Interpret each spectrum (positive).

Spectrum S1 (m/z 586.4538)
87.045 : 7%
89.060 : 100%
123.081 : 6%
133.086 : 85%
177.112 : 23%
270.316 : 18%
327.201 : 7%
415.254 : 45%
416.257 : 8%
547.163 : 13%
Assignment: Fragment formulas: 133.086 C6H13O3+, 89.060 C4H9O2+. Likely formula C29H60O10 ([M+NH4]+, ion C29H64NO10+). Eluted at 642 s.
Candidates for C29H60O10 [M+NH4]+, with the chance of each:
CCCCCCCCCCCOCCOCCOCCOCCOCCOCCOCCOCCOCCO 0.17
CCCCCCCCCC(C)OCCOCCOCCOCCOCCOCCOCCOCCOCCO (in silico) 0.05
something else 0.78

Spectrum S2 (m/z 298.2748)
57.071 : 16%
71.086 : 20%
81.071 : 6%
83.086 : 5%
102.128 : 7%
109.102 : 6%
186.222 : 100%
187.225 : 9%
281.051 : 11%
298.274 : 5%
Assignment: Main product ions: 186.222 C12H28N+, 109.102 C8H13+, 71.086 C5H11+, 57.071 C4H9+. Ion formula C18H36NO2+; adduct and structure open. Eluted at 643 s.

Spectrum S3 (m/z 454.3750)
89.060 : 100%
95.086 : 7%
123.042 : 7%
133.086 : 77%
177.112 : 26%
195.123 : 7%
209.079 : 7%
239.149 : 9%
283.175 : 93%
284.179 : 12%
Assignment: Assigned ions: 283.175 C12H27O7+, 133.086 C6H13O3+, 89.060 C4H9O2+. Likely formula C23H48O7 ([M+NH4]+, ion C23H52NO7+). Eluted at 644 s.
Candidates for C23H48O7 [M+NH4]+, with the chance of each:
CCCCCCCCCCCOCCOCCOCCOCCOCCOCCO 0.13
CCCCCCCCCC(C)OCCOCCOCCOCCOCCOCCO (in silico) 0.11
CCCCCCC(CCCC)OCCOCCOCCOCCOCCOCCO 0.03
CCCCCCCCC(CC)OCCOCCOCCOCCOCCOCCO (in silico) 0.03
something else 0.70

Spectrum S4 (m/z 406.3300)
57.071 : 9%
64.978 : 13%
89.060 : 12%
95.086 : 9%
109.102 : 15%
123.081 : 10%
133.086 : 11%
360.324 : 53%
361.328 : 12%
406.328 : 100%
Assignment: Ion formula C23H45NNaO3+; adduct and structure open. This ion alone may not settle the call. Eluted at 648 s.

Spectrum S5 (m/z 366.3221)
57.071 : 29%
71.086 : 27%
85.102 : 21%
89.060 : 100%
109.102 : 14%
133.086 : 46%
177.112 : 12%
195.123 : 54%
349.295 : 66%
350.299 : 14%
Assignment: Fragments: 349.295 C19H41O5+, 195.123 C8H19O5+. Likely formula C19H40O5 ([M+NH4]+, ion C19H44NO5+). Eluted at 652 s.
Candidates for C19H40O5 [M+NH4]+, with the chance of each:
2-[2-[2-(2-undecoxyethoxy)ethoxy]ethoxy]ethanol, CCCCCCCCCCCOCCOCCOCCOCCO 0.50
2-[2-[2-[2-(9-methyldecoxy)ethoxy]ethoxy]ethoxy]ethanol, CC(C)CCCCCCCCOCCOCCOCCOCCO 0.04
something else 0.46

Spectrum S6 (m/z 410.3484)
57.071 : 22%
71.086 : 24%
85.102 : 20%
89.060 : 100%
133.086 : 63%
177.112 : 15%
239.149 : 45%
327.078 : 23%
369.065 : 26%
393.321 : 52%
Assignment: Assigned ions: 393.321 C21H45O6+, 239.149 C10H23O6+, 71.086 C5H11+. Likely formula C21H44O6 ([M+NH4]+, ion C21H48NO6+). Class: Organooxygen compounds. Eluted at 652 s.
Candidates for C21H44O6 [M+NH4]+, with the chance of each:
2-[2-[2-[2-(2-undecoxyethoxy)ethoxy]ethoxy]ethoxy]ethanol, CCCCCCCCCCCOCCOCCOCCOCCOCCO 0.21
CCCCCCCCCC(C)OCCOCCOCCOCCOCCO 0.13
something else 0.66

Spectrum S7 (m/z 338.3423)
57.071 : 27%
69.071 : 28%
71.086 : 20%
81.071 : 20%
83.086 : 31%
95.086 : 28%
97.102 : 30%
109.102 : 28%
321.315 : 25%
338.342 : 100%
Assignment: Peaks explained: 109.102 C8H13+, 97.102 C7H13+, 95.086 C7H11+, 83.086 C6H11+, 69.071 C5H9+, 57.071 C4H9+. Likely formula C22H43NO ([M+H]+, ion C22H44NO+). Eluted at 653 s.

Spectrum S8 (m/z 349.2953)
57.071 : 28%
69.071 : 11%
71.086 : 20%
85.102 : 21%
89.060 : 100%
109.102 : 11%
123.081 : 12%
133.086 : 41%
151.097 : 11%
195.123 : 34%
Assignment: Peaks explained: 195.123 C8H19O5+, 85.102 C6H13+, 57.071 C4H9+. Likely formula C19H40O5 ([M+H]+, ion C19H41O5+). Eluted at 653 s.
Candidates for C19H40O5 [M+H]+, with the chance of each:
2-[2-[2-(2-undecoxyethoxy)ethoxy]ethoxy]ethanol, CCCCCCCCCCCOCCOCCOCCOCCO 0.54
2-[2-[2-[2-(3-methyldecoxy)ethoxy]ethoxy]ethoxy]ethanol, CCCCCCCC(C)CCOCCOCCOCCOCCO 0.05
something else 0.41

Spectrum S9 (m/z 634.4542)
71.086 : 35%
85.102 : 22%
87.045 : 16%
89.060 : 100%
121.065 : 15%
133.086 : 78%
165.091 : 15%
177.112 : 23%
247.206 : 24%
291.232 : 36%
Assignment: Main product ions: 133.086 C6H13O3+, 89.060 C4H9O2+, 71.086 C5H11+. Level 2: Nonoxynol-9 | C33H60O10 | [M+NH4]+ | CCCCCCCCCc1ccc(OCCOCCOCCOCCOCCOCCOCCOCCOCCO)cc1. Eluted at 654 s.

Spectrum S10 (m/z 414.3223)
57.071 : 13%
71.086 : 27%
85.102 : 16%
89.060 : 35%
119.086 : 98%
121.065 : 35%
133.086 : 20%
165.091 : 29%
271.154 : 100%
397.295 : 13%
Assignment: Ion formula C23H44NO5+; adduct and structure open. Eluted at 657 s.

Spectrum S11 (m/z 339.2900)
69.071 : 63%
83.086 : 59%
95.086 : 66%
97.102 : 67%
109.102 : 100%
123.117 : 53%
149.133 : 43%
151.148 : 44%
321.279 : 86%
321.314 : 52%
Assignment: Ion formula C21H39O3+; adduct and structure open. Eluted at 657 s.

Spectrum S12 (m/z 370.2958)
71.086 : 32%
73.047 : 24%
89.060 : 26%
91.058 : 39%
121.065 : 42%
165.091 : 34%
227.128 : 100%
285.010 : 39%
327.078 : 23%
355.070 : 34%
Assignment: Fragments: 227.128 C12H19O4+, 121.065 C8H9O+. Likely formula C21H36O4 ([M+NH4]+, ion C21H40NO4+). Eluted at 657 s.
Candidates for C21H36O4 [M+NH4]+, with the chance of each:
CCCCCCC(C)(C)c1ccc(OCCOCCOCCO)cc1 0.12
something else 0.88

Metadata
Mass spectrometer: Q Exactive HF-X
Study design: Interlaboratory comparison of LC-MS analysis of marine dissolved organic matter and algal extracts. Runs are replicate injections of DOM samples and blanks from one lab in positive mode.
Run type: blank
Method: positive mode, MS2, Q Exactive HF-X
Study: DOM Interlab-LCMS 2021 - lab 18
MassIVE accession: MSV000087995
